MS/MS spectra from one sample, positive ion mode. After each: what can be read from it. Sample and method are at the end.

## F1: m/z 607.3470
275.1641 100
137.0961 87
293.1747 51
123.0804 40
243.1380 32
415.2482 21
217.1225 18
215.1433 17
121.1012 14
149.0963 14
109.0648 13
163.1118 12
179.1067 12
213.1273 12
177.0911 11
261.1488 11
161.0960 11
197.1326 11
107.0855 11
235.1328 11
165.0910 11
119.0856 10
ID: The ion is C33H51O10+. RT 5.0 min.
Assigned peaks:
415.2482 = C25H35O5+
293.1747 = C17H25O4+
275.1641 = C17H23O3+
261.1488 = C16H21O3+
243.1380 = C16H19O2+
235.1328 = C14H19O3+
217.1225 = C14H17O2+
215.1433 = C15H19O+
213.1273 = C15H17O+
197.1326 = C15H17+
179.1067 = C11H15O2+
177.0911 = C11H13O2+
165.0910 = C10H13O2+
163.1118 = C11H15O+
161.0960 = C11H13O+
149.0963 = C10H13O+
137.0961 = C9H13O+
121.1012 = C9H13+
119.0856 = C9H11+
109.0648 = C7H9O+
107.0855 = C8H11+

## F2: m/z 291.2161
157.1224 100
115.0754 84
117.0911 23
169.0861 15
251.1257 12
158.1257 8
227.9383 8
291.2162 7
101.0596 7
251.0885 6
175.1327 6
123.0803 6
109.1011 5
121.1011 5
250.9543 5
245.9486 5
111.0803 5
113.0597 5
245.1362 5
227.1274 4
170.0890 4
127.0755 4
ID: Ion C15H31O5+, likely [M+H]+ of C15H30O5; structure open. RT 4.7 min.
Assigned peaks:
291.2162 = C15H31O5+ precursor
175.1327 = C9H19O3+
157.1224 = C9H17O2+
127.0755 = C7H11O2+
121.1011 = C9H13+
117.0911 = C6H13O2+
115.0754 = C6H11O2+
113.0597 = C6H9O2+
111.0803 = C7H11O+
109.1011 = C8H13+
101.0596 = C5H9O2+

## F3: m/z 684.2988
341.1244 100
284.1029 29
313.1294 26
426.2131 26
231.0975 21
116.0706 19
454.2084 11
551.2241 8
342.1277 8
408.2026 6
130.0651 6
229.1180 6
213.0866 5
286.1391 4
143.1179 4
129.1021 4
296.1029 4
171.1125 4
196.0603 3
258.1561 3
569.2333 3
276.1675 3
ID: Ion C32H42N7O10+, likely [M+H]+ of C32H41N7O10; structure open. Likely class: Polypeptides. RT 3.5 min.
Assigned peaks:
551.2241 = C27H31N6O7+
296.1029 = C16H14N3O3+
286.1391 = C12H20N3O5+
284.1029 = C15H14N3O3+
231.0975 = C9H15N2O5+
229.1180 = C10H17N2O4+
213.0866 = C9H13N2O4+
143.1179 = C7H15N2O+
130.0651 = C9H8N+
129.1021 = C6H13N2O+
116.0706 = C5H10NO2+

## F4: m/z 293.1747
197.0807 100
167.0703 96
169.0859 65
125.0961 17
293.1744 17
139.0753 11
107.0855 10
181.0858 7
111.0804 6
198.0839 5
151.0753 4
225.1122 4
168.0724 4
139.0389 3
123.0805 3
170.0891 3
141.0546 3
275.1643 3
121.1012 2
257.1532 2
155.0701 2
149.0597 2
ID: Ion C17H25O4+, likely [M+H]+ of C17H24O4; structure open. RT 3.6 min.
Assigned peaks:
293.1744 = C17H25O4+ precursor
225.1122 = C12H17O4+ loss of C5H8
197.0807 = C10H13O4+ loss of C7H12
181.0858 = C10H13O3+
169.0859 = C9H13O3+
167.0703 = C9H11O3+
151.0753 = C9H11O2+
139.0753 = C8H11O2+
125.0961 = C8H13O+
111.0804 = C7H11O+
107.0855 = C8H11+

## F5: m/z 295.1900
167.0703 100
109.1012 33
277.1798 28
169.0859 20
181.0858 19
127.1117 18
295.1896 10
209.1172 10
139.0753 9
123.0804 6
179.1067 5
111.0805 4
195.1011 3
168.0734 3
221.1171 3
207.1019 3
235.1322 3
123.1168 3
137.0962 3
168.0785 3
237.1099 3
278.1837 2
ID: The ion is C17H27O4+. RT 5.0 min.
Assigned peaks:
295.1896 = C17H27O4+ precursor
277.1798 = C17H25O3+ loss of H2O
209.1172 = C12H17O3+ loss of C5H10O
181.0858 = C10H13O3+
179.1067 = C11H15O2+
169.0859 = C9H13O3+
167.0703 = C9H11O3+
139.0753 = C8H11O2+
127.1117 = C8H15O+
109.1012 = C8H13+

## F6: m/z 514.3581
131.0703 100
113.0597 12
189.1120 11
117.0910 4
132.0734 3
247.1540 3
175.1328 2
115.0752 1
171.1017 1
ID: Ion C24H52NO10+, likely [M+NH4]+ of C24H48O10; structure open. Likely class: Organooxygen compounds. RT 5.0 min.
Structure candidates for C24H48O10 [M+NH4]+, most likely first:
CC(O)COC(C)COC(C)COC(C)COC(C)COC(C)COC(C)COC(C)C(=O)O (in silico): 0.13
CC(O)COC(C)COC(C)COC(C)COC(C)COC(C)COC(C)COCCC(=O)O: 0.10
CC(O)COC(C)COC(C)COC(C)C(=O)OC(C)COC(C)COC(C)COC(C)CO: 0.04
not listed: 0.73
Assigned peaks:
189.1120 = C9H17O4+
131.0703 = C6H11O3+
117.0910 = C6H13O2+
113.0597 = C6H9O2+

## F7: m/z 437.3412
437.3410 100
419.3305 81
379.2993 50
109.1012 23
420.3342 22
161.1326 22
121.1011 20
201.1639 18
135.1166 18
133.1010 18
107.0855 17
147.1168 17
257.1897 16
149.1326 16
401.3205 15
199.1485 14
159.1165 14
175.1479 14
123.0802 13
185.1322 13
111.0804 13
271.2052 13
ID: The ion is C30H45O2+. RT 5.0 min.
Assigned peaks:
437.3410 = C30H45O2+ precursor
419.3305 = C30H43O+ loss of H2O
401.3205 = C30H41+ loss of 2 H2O
379.2993 = C27H39O+ loss of C3H6O
271.2052 = C19H27O+
257.1897 = C18H25O+
201.1639 = C15H21+
199.1485 = C15H19+
185.1322 = C14H17+
175.1479 = C13H19+
161.1326 = C12H17+
159.1165 = C12H15+
149.1326 = C11H17+
147.1168 = C11H15+
135.1166 = C10H15+
133.1010 = C10H13+
121.1011 = C9H13+
111.0804 = C7H11O+
109.1012 = C8H13+
107.0855 = C8H11+

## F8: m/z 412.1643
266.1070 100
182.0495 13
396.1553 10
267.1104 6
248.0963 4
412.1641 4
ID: Unassigned. RT 3.8 min.

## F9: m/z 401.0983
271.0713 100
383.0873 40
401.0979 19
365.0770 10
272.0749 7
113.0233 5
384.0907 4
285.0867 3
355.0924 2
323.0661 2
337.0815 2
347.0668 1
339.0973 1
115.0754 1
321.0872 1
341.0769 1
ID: Formula only (level 4): ion C19H17N2O8+; adduct uncertain. RT 3.6 min.
Assigned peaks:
401.0979 = C19H17N2O8+ precursor
383.0873 = C19H15N2O7+ loss of H2O
365.0770 = C19H13N2O6+ loss of 2 H2O
271.0713 = C14H11N2O4+
113.0233 = C5H5O3+

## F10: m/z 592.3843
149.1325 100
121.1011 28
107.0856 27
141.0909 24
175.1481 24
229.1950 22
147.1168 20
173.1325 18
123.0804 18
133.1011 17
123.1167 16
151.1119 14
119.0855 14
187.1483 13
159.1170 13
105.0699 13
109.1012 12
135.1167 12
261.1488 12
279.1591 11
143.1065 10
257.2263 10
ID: The ion is C33H54NO8+. RT 5.0 min.
Structure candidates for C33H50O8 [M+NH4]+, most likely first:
Milbemycin beta10, CCC1OC2(CCC1C)CC1CC(CC=C(C)CC(C)C=CC=C(CO)C3(O)C(C=C(C)C(OC)C3O)C(=O)O1)O2: 0.06
CCCCC1(C(C=CC(C)=CC(=O)O)OC)CCC2(CCC(C)C(CC=C(C)C=CC(O)C(C)C=CC(=O)O)O2)O1: 0.05
not listed: 0.89
Assigned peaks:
279.1591 = C16H23O4+
261.1488 = C16H21O3+
257.2263 = C19H29+
229.1950 = C17H25+
187.1483 = C14H19+
175.1481 = C13H19+
173.1325 = C13H17+
159.1170 = C12H15+
151.1119 = C10H15O+
149.1325 = C11H17+
147.1168 = C11H15+
143.1065 = C8H15O2+
141.0909 = C8H13O2+
135.1167 = C10H15+
133.1011 = C10H13+
123.1167 = C9H15+
121.1011 = C9H13+
119.0855 = C9H11+
109.1012 = C8H13+
107.0856 = C8H11+
105.0699 = C8H9+

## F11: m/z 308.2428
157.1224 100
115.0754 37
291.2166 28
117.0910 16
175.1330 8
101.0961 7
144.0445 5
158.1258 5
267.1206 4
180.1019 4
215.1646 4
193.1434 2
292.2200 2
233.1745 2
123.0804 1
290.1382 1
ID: Ion C15H34NO5+, likely [M+NH4]+ of C15H30O5; structure open. RT 4.7 min.
Assigned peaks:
291.2166 = C15H31O5+ loss of NH3
175.1330 = C9H19O3+
157.1224 = C9H17O2+
117.0910 = C6H13O2+
115.0754 = C6H11O2+
101.0961 = C6H13O+

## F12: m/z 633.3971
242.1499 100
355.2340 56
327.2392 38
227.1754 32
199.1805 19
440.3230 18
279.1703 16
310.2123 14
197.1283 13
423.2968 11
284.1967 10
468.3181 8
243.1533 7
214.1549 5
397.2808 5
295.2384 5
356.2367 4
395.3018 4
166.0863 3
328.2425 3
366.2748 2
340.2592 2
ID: Ion C32H53N6O7+, likely [M+H]+ of C32H52N6O7; structure open. RT 4.9 min.
Assigned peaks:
468.3181 = C23H42N5O5+
440.3230 = C22H42N5O4+
423.2968 = C22H39N4O4+
397.2808 = C20H37N4O4+
355.2340 = C17H31N4O4+
327.2392 = C16H31N4O3+
310.2123 = C16H28N3O3+
295.2384 = C17H31N2O2+
284.1967 = C14H26N3O3+
279.1703 = C15H23N2O3+
242.1499 = C11H20N3O3+
227.1754 = C12H23N2O2+
214.1549 = C10H20N3O2+
199.1805 = C11H23N2O+
197.1283 = C10H17N2O2+

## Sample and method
Organism or sample type: Streptomyces sp.
Acquired on: Q Exactive
Medium: ISP-2 agar
Extract: methanol
Method: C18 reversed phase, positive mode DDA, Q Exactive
Time: 14 days
Material: culture extract
Data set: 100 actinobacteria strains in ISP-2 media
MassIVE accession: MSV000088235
